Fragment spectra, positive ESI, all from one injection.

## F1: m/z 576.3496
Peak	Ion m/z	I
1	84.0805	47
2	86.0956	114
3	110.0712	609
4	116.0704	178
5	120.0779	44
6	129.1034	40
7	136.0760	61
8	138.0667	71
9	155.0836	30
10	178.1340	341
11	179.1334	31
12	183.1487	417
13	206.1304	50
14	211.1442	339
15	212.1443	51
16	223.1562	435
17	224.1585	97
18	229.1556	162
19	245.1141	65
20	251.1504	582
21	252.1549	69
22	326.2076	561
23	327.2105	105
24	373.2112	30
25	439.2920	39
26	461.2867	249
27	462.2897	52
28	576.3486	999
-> Likely formula C28H45N7O6 ([M+H]+, ion C28H46N7O6+). Likely class: Polypeptides. It comes off at 2.5 min.
Annotated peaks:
84.0805 C5H10N+
86.0956 C5H12N+
110.0712 C5H8N3+
116.0704 C5H10NO2+
136.0760 C8H10NO+
138.0667 C6H8N3O+
178.1340 C10H16N3+
183.1487 C10H19N2O+
211.1442 C11H19N2O2+
212.1443 C15H18N+
223.1562 C11H19N4O+
229.1556 C11H21N2O3+
373.2112 C21H29N2O4+
576.3486 precursor
Chance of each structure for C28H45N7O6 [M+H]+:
CC(C)CC(NC(=O)C1CCCN1C(=O)C(CC(C)C)NC(=O)C(N)Cc1cnc[nH]1)C(=O)N1CCCC1C(=O)O 0.13
CCC(C)C(NC(=O)C1CCCN1C(=O)C(NC(=O)C(N)Cc1cnc[nH]1)C(C)CC)C(=O)N1CCCC1C(=O)O (in silico) 0.04
CCC(C)C(NC(=O)C(N)Cc1cnc[nH]1)C(=O)N1CCCC1C(=O)NC(CC(C)C)C(=O)N1CCCC1C(=O)O (in silico) 0.03
none of these 0.80

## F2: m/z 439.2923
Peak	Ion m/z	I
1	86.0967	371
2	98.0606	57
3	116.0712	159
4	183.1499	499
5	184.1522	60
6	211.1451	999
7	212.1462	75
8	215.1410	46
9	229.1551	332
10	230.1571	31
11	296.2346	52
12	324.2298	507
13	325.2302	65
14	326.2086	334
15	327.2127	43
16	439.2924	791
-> Likely formula C22H38N4O5 ([M+H]+, ion C22H39N4O5+). Likely class: Polypeptides. It comes off at 2.6 min.
Annotated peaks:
86.0967 C5H12N+
98.0606 C5H8NO+
116.0712 C5H10NO2+
183.1499 C10H19N2O+
211.1451 C11H19N2O2+
229.1551 C11H21N2O3+
439.2924 precursor
Chance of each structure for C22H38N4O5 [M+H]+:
CC(C)CC(N)C(=O)N1CCCC1C(=O)NC(CC(C)C)C(=O)N1CCCC1C(=O)O (in silico) 0.07
CCC(C)C(N)C(=O)N1CCCC1C(=O)NC(CC(C)C)C(=O)N1CCCC1C(=O)O (in silico) 0.04
CCC(C)C(NC(=O)C1CCCN1C(=O)C(N)CC(C)C)C(=O)N1CCCC1C(=O)O (in silico) 0.03
none of these 0.86

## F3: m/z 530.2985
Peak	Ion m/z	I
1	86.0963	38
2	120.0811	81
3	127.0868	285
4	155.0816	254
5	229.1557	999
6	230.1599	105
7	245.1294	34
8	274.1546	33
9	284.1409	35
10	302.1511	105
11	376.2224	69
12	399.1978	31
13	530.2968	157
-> Likely formula C27H39N5O6 ([M+H]+, ion C27H40N5O6+). Likely class: Polypeptides. It comes off at 2.7 min.
Annotated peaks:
120.0811 C8H10N+
127.0868 C6H11N2O+
155.0816 C7H11N2O2+
229.1557 C11H21N2O3+
376.2224 C20H30N3O4+
530.2968 precursor
Chance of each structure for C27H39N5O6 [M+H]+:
CCC(C)C(NC(=O)C1CCCN1C(=O)C(Cc1ccccc1)NC(=O)C1CCCN1C(=O)CN)C(=O)O 0.49
CC(C)CC(NC(=O)C1CCCN1C(=O)C(Cc1ccccc1)NC(=O)C1CCCN1C(=O)CN)C(=O)O 0.21
none of these 0.30

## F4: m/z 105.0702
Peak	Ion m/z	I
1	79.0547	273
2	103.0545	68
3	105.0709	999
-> The ion is C8H9+. It comes off at 3.2 min.
Annotated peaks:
79.0547 C6H7+ (C2H2 lost)
105.0709 precursor

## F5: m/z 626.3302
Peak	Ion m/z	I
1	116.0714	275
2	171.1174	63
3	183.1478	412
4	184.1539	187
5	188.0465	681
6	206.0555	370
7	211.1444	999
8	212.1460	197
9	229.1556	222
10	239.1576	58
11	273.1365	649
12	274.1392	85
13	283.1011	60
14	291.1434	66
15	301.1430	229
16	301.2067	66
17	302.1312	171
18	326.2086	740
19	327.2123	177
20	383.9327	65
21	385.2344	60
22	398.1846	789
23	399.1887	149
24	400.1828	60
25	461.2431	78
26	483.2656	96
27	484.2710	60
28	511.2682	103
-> Likely formula C31H43N7O7 ([M+H]+, ion C31H44N7O7+). It comes off at 3.3 min.
Annotated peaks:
116.0714 C5H10NO2+
171.1174 C13H15+
206.0555 C9H8N3O3+
211.1444 C11H19N2O2+
229.1556 C11H21N2O3+
273.1365 C19H17N2+
283.1011 C6H15N6O7+
398.1846 C20H24N5O4+
400.1828 C16H26N5O7+

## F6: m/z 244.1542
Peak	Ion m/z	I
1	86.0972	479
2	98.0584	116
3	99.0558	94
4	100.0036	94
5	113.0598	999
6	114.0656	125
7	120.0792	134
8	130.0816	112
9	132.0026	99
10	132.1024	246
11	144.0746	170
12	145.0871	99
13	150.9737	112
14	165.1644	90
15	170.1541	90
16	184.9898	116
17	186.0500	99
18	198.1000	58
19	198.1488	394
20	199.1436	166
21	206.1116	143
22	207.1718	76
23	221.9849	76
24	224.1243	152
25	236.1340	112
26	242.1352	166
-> The ion is C12H22NO4+. Likely class: Carboxylic acids and derivatives. It comes off at 3.4 min.
Annotated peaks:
86.0972 C5H12N+
100.0036 C3H2NO3+
113.0598 C6H9O2+
132.1024 C6H14NO2+
170.1541 C10H20NO+ (C2H2O3 lost)
198.1488 C11H20NO2+ (CH2O2 lost)

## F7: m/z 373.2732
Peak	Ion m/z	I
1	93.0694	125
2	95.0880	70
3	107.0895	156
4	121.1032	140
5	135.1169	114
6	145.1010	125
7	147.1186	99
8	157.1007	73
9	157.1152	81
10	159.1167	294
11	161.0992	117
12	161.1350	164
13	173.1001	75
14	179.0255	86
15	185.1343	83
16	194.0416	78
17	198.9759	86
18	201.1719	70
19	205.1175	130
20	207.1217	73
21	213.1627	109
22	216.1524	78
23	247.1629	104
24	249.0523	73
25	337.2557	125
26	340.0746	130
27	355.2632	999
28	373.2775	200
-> The ion is C24H37O3+. Likely class: Steroids and steroid derivatives. It comes off at 3.4 min.
Annotated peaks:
93.0694 C7H9+
135.1169 C10H15+
145.1010 C11H13+
157.1007 C12H13+
159.1167 C12H15+
213.1627 C16H21+
355.2632 C24H35O2+ (H2O lost)
373.2775 precursor

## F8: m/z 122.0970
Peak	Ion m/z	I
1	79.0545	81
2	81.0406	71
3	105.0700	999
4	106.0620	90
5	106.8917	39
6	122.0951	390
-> The ion is C8H12N+. It comes off at 5.4 min.
Annotated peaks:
79.0545 C6H7+ (C2H5N lost)
105.0700 C8H9+ (NH3 lost)
122.0951 precursor

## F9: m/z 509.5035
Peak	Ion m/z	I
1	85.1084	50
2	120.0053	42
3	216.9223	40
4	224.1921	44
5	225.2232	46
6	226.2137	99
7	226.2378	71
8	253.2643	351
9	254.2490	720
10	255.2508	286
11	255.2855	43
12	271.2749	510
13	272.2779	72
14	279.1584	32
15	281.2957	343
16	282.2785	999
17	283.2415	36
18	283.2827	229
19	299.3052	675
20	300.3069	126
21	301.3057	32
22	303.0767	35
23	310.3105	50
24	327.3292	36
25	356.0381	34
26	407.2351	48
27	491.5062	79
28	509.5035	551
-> Likely formula C32H64N2O2 ([M+H]+, ion C32H65N2O2+). Likely class: Fatty Acyls. It comes off at 9.3 min.
Annotated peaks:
253.2643 C16H33N2+
254.2490 C16H32NO+
271.2749 C16H35N2O+
281.2957 C18H37N2+
282.2785 C18H36NO+
299.3052 C18H39N2O+
310.3105 C20H40NO+
509.5035 precursor
Chance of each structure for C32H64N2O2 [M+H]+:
N-[2-(tetradecanoylamino)ethyl]hexadecanamide, CCCCCCCCCCCCCCCC(=O)NCCNC(=O)CCCCCCCCCCCCC 0.50
none of these 0.50

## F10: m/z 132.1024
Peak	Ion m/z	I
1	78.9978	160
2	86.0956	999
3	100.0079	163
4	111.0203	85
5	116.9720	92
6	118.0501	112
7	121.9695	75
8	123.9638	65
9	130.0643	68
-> Likely formula C6H13NO2 ([M+H]+, ion C6H14NO2+). Likely class: Carboxylic acids and derivatives. It comes off at 9.5 min.
Annotated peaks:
86.0956 C5H12N+ (CH2O2 lost)
Chance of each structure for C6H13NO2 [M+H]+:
Isoleucine, CCC(C)C(N)C(=O)O 0.20
Leucine, CC(C)CC(N)C(=O)O 0.05
none of these 0.75

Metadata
Source given for the study: Homo sapiens
MS platform: maXis
This injection: material: culture supernatant; method: C18 reverse phase, positive ESI, maXis Impact HD; strain: Fusobacterium nucleatum CTI-03; medium: reinforced clostridial medium; setting: anaerobic; extract: SPE, 100% methanol elution
Study: HMP cultures full set
Keywords: bacteria, cultures, gut
